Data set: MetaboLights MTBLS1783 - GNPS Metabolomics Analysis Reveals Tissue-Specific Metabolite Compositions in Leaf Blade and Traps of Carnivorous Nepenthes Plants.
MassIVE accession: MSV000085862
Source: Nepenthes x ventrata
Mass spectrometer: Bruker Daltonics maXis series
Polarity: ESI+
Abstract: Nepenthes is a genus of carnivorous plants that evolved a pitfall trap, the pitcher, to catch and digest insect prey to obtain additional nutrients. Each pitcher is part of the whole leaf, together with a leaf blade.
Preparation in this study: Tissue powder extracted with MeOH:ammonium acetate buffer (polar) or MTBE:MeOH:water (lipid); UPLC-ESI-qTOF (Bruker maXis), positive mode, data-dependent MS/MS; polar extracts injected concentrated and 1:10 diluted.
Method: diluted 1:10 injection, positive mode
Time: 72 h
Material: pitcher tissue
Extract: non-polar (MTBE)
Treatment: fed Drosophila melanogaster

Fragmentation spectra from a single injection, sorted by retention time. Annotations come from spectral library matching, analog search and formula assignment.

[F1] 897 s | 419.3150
S above 50% of base peak	71.0857 [C5H11+] / 149.0224 [C8H5O3+]
M 10-50%	57.0698 [C4H9+] / 85.1008 [C6H13+] / 127.1483 [C9H19+]
W below 10%	45.0333 / 57.0807 / 59.0604 / 59.9627 / 85.0645 / 107.0493 / 107.9867 / 113.1293 / 118.1226 / 121.0274 [C7H5O2+] / 121.0637 / 137.0784 / 139.1119 / 149.0616 / 150.0238 / 158.9651 / 161.0426 / 167.0337 [C8H7O4+] / 168.0362 / 199.0982 / 200.9523 / 226.9766 / 359.0045
Assignment: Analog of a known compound (CC(CC(=O)OCC=CCO)C1CCC2C3CCC4CC(O)CCC4(C)C3CCC12C); mass difference -14.0157, -CH2. That gives C26H42O4 ([M+H]+). Reads as one CH2 fewer (demethylated form or lower homolog). The formula is firmer than the structure.

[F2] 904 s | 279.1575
S above 50% of base peak	149.0238 [C8H5O3+]
M 10-50%	57.0719 / 79.0533 [C6H7+] / 121.0297
W below 10%	80.0570 / 83.0850 [C6H11+] / 94.0735 / 123.1155 [C9H15+] / 128.0589 / 131.0481 [C9H7O+] / 131.0817 / 137.1307 / 149.0467 / 151.0277 / 164.1048 / 173.0085 / 177.0520 / 185.0337 / 191.0867 / 263.2333
Assignment: Ion C16H23O4+, likely [M+H]+ of C16H22O4; structure open.
Candidates for C16H22O4 [M+H]+, with the chance of each: 0.39 Dibutyl phthalate, CCCCOC(=O)c1ccccc1C(=O)OCCCC | 0.17 O=C1CCC2(CC1)OOC1(O2)C2CC3CC(C2)CC1C3 | 0.10 Diisobutyl phthalate, CC(C)COC(=O)c1ccccc1C(=O)OCC(C)C | 0.04 Butyl isobutyl phthalate, CCCCOC(=O)c1ccccc1C(=O)OCC(C)C | 0.30 not listed

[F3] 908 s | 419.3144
S above 50% of base peak	149.0229 [C8H5O3+]
M 10-50%	57.0697 [C4H9+] / 71.0855 [C5H11+] / 85.1005 [C6H13+] / 150.0273
W below 10%	58.0732 / 58.9160 / 59.0588 / 68.9407 / 83.0840 / 86.1061 / 121.0288 [C7H5O2+] / 127.1474 / 128.1494 / 149.0605 / 149.8580 / 150.0480 / 152.0817 / 163.1477 / 167.0306 / 219.1275
Assignment: Diisononyl phthalate, C26H42O4, [M+H]+, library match (level 2). SMILES CC(C)CCCCCCOC(=O)c1ccccc1C(=O)OCCCCCCC(C)C Regioisomers cannot be ruled out by MS2.

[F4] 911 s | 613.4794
S above 50% of base peak	613.4839 [C39H65O5+ (precursor)]
M 10-50%	81.0694 [C6H9+] / 93.0686 / 95.0838 / 97.0649 [C6H9O+] / 107.0866 / 109.1010 [C8H13+] / 119.0848 [C9H11+] / 121.1004 [C9H13+] / 123.1177 / 131.0856 [C10H11+] / 135.1156 [C10H15+] / 159.1156 [C12H15+] / 161.1330 / 187.1488 / 241.1933 [C18H25+] / 335.2591 / 391.2822 [C24H39O4+]
W below 10%	59.0598 / 79.0542 [C6H7+] / 93.0386 / 111.1155 [C8H15+] / 143.0849 [C11H11+] / 185.1321 [C14H17+] / 190.1639 / 219.2110 [C16H27+] / 333.2429 [C21H33O3+] / 337.2690
Assignment: Composition C39H65O5+; not identified further.

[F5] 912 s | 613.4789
S above 50% of base peak	613.4846 [C39H65O5+ (precursor)]
M 10-50%	57.0700 [C4H9+] / 95.0859 [C7H11+] / 107.0854 [C8H11+] / 109.1015 [C8H13+] / 121.1003 [C9H13+] / 123.1168 [C9H15+] / 161.1315 [C12H17+]
W below 10%	67.0546 [C5H7+] / 81.0702 [C6H9+] / 83.0845 [C6H11+] / 93.0696 [C7H9+] / 99.0808 [C6H11O+] / 119.0852 [C9H11+] / 133.1017 [C10H13+] / 135.1174 [C10H15+] / 137.1327 [C10H17+] / 145.1013 [C11H13+] / 147.1189 / 149.1334 / 159.1166 [C12H15+] / 171.1164 [C13H15+] / 173.1318 [C13H17+] / 209.1377 [C9H21O5+] / 335.2585 [C21H35O3+] / 337.2735 [C21H37O3+] / 539.4499 / 595.4704 [C39H63O4+ (H2O lost)]
Assignment: Composition C39H65O5+; not identified further. Class: Glycerolipids.

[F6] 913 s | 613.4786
S above 50% of base peak	613.4833 [C39H65O5+ (precursor)]
M 10-50%	81.0701 [C6H9+] / 95.0851 [C7H11+] / 105.0687 [C8H9+] / 109.1006 [C8H13+] / 133.0998 / 161.1322 [C12H17+] / 175.1490 / 261.2204 [C18H29O+]
W below 10%	69.0690 [C5H9+] / 83.0854 [C6H11+] / 93.0695 [C7H9+] / 107.0851 [C8H11+] / 119.0868 / 121.1012 [C9H13+] / 123.1157 [C9H15+] / 131.0865 / 135.1174 [C10H15+] / 137.1341 / 145.1012 [C11H13+] / 147.1137 / 149.1326 [C11H17+] / 173.1335 / 189.1633 [C14H21+] / 259.2043 [C18H27O+] / 335.2560 [C21H35O3+] / 337.2716 [C21H37O3+] / 595.4729 [C39H63O4+ (H2O lost)]
Assignment: Ion C39H65O5+, likely [M+H]+ of C39H64O5; structure open.

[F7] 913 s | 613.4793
S above 50% of base peak	613.4810 [C39H65O5+ (precursor)]
M 10-50%	81.0691 [C6H9+] / 93.0688 [C7H9+] / 95.0859 [C7H11+] / 97.1007 [C7H13+] / 109.1009 [C8H13+] / 121.1014 [C9H13+] / 135.1169 [C10H15+] / 149.1315 [C11H17+] / 173.1321 [C13H17+] / 261.2199 [C18H29O+] / 337.2725 [C21H37O3+]
W below 10%	83.0851 [C6H11+] / 96.0879 / 107.0848 [C8H11+] / 119.0852 [C9H11+] / 123.1155 [C9H15+] / 131.0858 [C10H11+] / 134.1040 / 145.1002 [C11H13+] / 161.1315 [C12H17+] / 175.1476 [C13H19+] / 187.1463 / 189.1642 [C14H21+] / 259.2016 / 333.2417 [C21H33O3+] / 335.2584 [C21H35O3+] / 341.2830 [C24H37O+]
Assignment: Composition C39H65O5+; not identified further.

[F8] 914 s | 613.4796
S above 50% of base peak	613.4831 [C39H65O5+ (precursor)]
M 10-50%	81.0696 [C6H9+] / 93.0691 [C7H9+] / 95.0845 [C7H11+] / 109.1007 [C8H13+] / 121.1003 [C9H13+]
W below 10%	67.0537 [C5H7+] / 69.0697 [C5H9+] / 79.0536 [C6H7+] / 83.0845 [C6H11+] / 107.0845 [C8H11+] / 119.0844 [C9H11+] / 123.1161 [C9H15+] / 131.0846 [C10H11+] / 133.1010 [C10H13+] / 137.1335 / 145.1002 [C11H13+] / 147.1165 [C11H15+] / 149.1313 [C11H17+] / 159.1165 [C12H15+] / 161.1316 [C12H17+] / 163.1473 [C12H19+] / 173.1330 [C13H17+] / 187.1464 / 259.2074 / 261.2194 [C18H29O+] / 335.2581 [C21H35O3+] / 595.4749
Assignment: Composition C39H65O5+; not identified further.

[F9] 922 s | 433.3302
S above 50% of base peak	57.0706 [C4H9+] / 85.1018 [C6H13+] / 149.0231 [C8H5O3+]
M 10-50%	71.0857 [C5H11+] / 127.1469 [C9H19+] / 141.1624 [C10H21+] / 151.0774 / 167.0684
W below 10%	70.0725 / 82.0666 / 86.0957 / 89.0619 / 99.1193 / 121.0397 / 123.1188 / 133.0845 / 137.0604 / 150.0297 / 165.0572 / 167.0344 / 168.0735 / 193.0819 / 235.1263 / 290.1908 / 360.1864 / 371.2189 / 413.3443 / 431.3650
Assignment: Ion C27H45O4+, likely [M+H]+ of C27H44O4; structure open.
Candidates for C27H44O4 [M+H]+, with the chance of each: 0.08 CC(CCCOC(=O)c1ccccc1C(=O)OCCC(C)CC(C)(C)C)CC(C)(C)C (in silico) | 0.06 CCCCCCCCCCOC(=O)c1ccccc1C(=O)OCCC(C)CC(C)(C)C | 0.04 CC(C)CCCCCCC(CCC(C)CC(C)(C)C)OC(=O)c1ccccc1C(=O)O | 0.82 not listed

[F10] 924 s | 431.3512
S above 50% of base peak	85.1013 [C6H13+] / 167.0690 [C9H11O3+] / 431.3484 [C28H47O3+ (precursor)]
M 10-50%	57.0711 / 71.0852 [C5H11+] / 97.1008 [C7H13+] / 105.0703 [C8H9+] / 109.1021 / 114.0939 / 121.0647 [C8H9O+] / 123.0795 [C8H11O+] / 137.0601 [C8H9O2+] / 141.1622 / 149.0227 [C8H5O3+] / 151.0770 / 161.0600 [C10H9O2+] / 165.0568 / 168.0721 / 189.0947 / 207.1016 [C12H15O3+] / 233.1187 / 413.3398 [C28H45O2+ (H2O lost)]
W below 10%	58.0743 / 107.0861 [C8H11+] / 124.0791 / 127.9494 / 176.0817 / 205.1278
Assignment: Ion formula probably C28H47O3+.

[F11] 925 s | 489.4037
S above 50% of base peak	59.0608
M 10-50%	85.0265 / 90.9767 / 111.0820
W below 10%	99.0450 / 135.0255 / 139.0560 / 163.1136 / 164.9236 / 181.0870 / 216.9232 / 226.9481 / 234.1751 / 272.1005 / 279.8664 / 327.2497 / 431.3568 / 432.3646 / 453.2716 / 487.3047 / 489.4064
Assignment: Not annotated.

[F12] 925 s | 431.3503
S above 50% of base peak	167.0692 [C9H11O3+]
M 10-50%	57.0705 [C4H9+] / 69.0707 [C5H9+] / 71.0852 [C5H11+] / 83.0856 [C6H11+] / 85.1018 [C6H13+] / 90.9763 / 91.0532 [C7H7+] / 123.0819 / 137.0576 / 149.0243 / 151.0742 [C9H11O2+] / 165.0926 / 179.1035 / 189.0878 / 207.1036 / 303.2292 / 413.3350 / 429.3731 / 431.3469 [C28H47O3+ (precursor)]
W below 10%	45.0342 [C2H5O+] / 95.0878 / 99.1156 [C7H15+] / 111.1162 [C8H15+] / 181.1185 / 188.0839 / 234.1540 / 375.2931
Assignment: Composition C28H47O3+; not identified further.

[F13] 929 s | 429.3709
S above 50% of base peak	165.0905 [C10H13O2+] / 429.3729 [C29H49O2+ (precursor)]
M 10-50%	57.0696 [C4H9+] / 85.1021 / 93.0692 [C7H9+] / 135.0804 [C9H11O+] / 139.0734 / 149.0958 [C10H13O+] / 151.0750 [C9H11O2+] / 163.1107 [C11H15O+] / 167.0696 / 177.0923 / 207.1000
W below 10%	57.0797 / 71.0846 [C5H11+] / 90.9766 / 97.1011 [C7H13+] / 109.0991 / 113.1312 [C8H17+] / 137.0969 / 158.1074 / 159.1160 [C12H15+] / 166.0968 / 191.1048 / 205.1253 / 226.9546 / 303.2281 / 373.3102 [C25H41O2+ (C4H8 lost)]
Assignment: Composition C29H49O2+; not identified further.

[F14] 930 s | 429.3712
S above 50% of base peak	165.0903 [C10H13O2+] / 429.3734 [C29H49O2+ (precursor)]
M 10-50%	57.0700 [C4H9+] / 93.0690 [C7H9+] / 135.0813 / 137.0583 [C8H9O2+] / 151.0743 [C9H11O2+] / 163.1113 [C11H15O+] / 167.0704 / 177.0930 / 191.1063 [C12H15O2+] / 205.1200
W below 10%	69.0702 [C5H9+] / 71.0887 / 85.1027 / 97.0657 / 97.1006 [C7H13+] / 107.0860 [C8H11+] / 121.0639 [C8H9O+] / 137.0948 [C9H13O+] / 139.0744 [C8H11O2+] / 165.0571 / 175.0782 / 176.0869 / 201.1254 / 203.1069 [C13H15O2+] / 219.1351 / 233.1531 [C15H21O2+]
Assignment: Composition C29H49O2+; not identified further.

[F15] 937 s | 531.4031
S above 50% of base peak	104.9998 [C3H5O2S+]
M 10-50%	55.0542 / 57.0704 / 71.0862 [C5H11+] / 73.0282 [C3H5O2+] / 85.1011 [C6H13+] / 119.0866 / 123.0118 / 125.1319 [C9H17+] / 169.1952 [C12H25+] / 183.1756 / 273.1918 / 291.1990 [C15H31O3S+] / 345.2104 / 395.0982 / 531.4065 [C30H59O5S+ (precursor)]
W below 10%	84.9101 / 99.0407 / 106.0043 / 106.9482 / 111.1124 / 121.1017 [C9H13+] / 127.0729 / 157.0999 / 219.1787 / 326.9770 / 349.2213 / 515.3289
Assignment: [M+H]+ of C30H58O5S; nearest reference CCCCCCCCCCCCOC(=O)CCSCCC(=O)OCCCCCCC(O)CCCCC, or a close isomer. Chain, branch and double-bond positions are not determined.

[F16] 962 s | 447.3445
S above 50% of base peak	149.0229 [C8H5O3+]
M 10-50%	57.0719 / 71.0857 [C5H11+] / 73.0649 [C4H9O+] / 85.1020 / 99.0431 [C5H7O2+] / 99.1177 / 141.1634 [C10H21+] / 149.0475 / 150.0273 / 167.0323 / 167.0566 / 447.3403 [C28H47O4+ (precursor)]
W below 10%	58.0742 / 59.0448 / 69.0691 [C5H9+] / 81.0693 [C6H9+] / 84.9888 / 91.0579 / 109.1013 [C8H13+] / 123.1150 / 133.0993 / 149.0630 / 159.1163 [C12H15+] / 169.0447 / 173.1309 / 177.0550 [C10H9O3+] / 207.0346
Assignment: Ion C28H47O4+, likely [M+H]+ of C28H46O4; structure open.

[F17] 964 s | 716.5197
S above 50% of base peak	575.5048 [C37H67O4+]
M 10-50%	57.0696 [C4H9+] / 67.0537 [C5H7+] / 71.0843 / 81.0671 / 83.0832 / 95.0873 / 107.0853 [C8H11+] / 109.0991 / 123.1172 [C9H15+] / 153.1242 / 162.1340 / 221.2254 [C16H29+] / 337.2730 [C21H37O3+] / 576.5052 / 716.5223 [C39H75NO8P+ (precursor)]
W below 10%	69.0726 / 72.0868 / 82.0731 / 85.1017 [C6H13+] / 93.0676 / 147.1173 [C11H15+] / 163.1493 / 211.2011 / 226.9494 / 306.2827 / 313.2791 / 345.1015
Assignment: PE 34:2, C39H74NO8P, [M+H]+; phosphatidylethanolamine by its class-specific fragments. Sum composition; the individual chains are not resolved.

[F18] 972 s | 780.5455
S above 50% of base peak	146.9816 [C2H5NaO4P+]
M 10-50%	86.0965 [C5H12N+] / 184.0731 / 575.5046 / 597.4860 / 598.4916 / 780.5552 [C42H80NNaO8P+ (precursor)]
W below 10%	67.0537 / 81.0681 / 85.0983 / 87.1010 / 95.0850 / 97.1216 / 109.0998 / 140.1481 / 147.9833 / 163.1472 / 164.9923 / 185.0779 / 239.2353 / 263.2403 / 443.2601 / 465.2341 / 524.3136 / 576.5057 / 599.4898 / 721.4797 [C39H71NaO8P+ (C3H9N lost)] / 722.4854
Assignment: Composition C42H80NNaO8P+; not identified further. Class: Glycerophospholipids.

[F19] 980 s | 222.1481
S above 50% of base peak	91.0538 [C7H7+]
M 10-50%	45.0335 [C2H5O+] / 79.0576 / 91.0831 / 95.0497 [C6H7O+] / 106.0734 / 123.0797 [C8H11O+ (C5H9NO lost)] / 137.0065 / 206.9537 / 222.1520
W below 10%	130.0974
Assignment: Composition C13H20NO2+; not identified further.

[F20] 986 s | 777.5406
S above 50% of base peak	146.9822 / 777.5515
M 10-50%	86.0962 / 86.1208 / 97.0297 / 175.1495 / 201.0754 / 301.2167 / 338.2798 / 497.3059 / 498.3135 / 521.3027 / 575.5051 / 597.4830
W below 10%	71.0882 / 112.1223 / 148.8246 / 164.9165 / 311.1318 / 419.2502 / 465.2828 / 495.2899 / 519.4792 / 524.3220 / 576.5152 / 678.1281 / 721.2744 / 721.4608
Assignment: No confident match or formula.
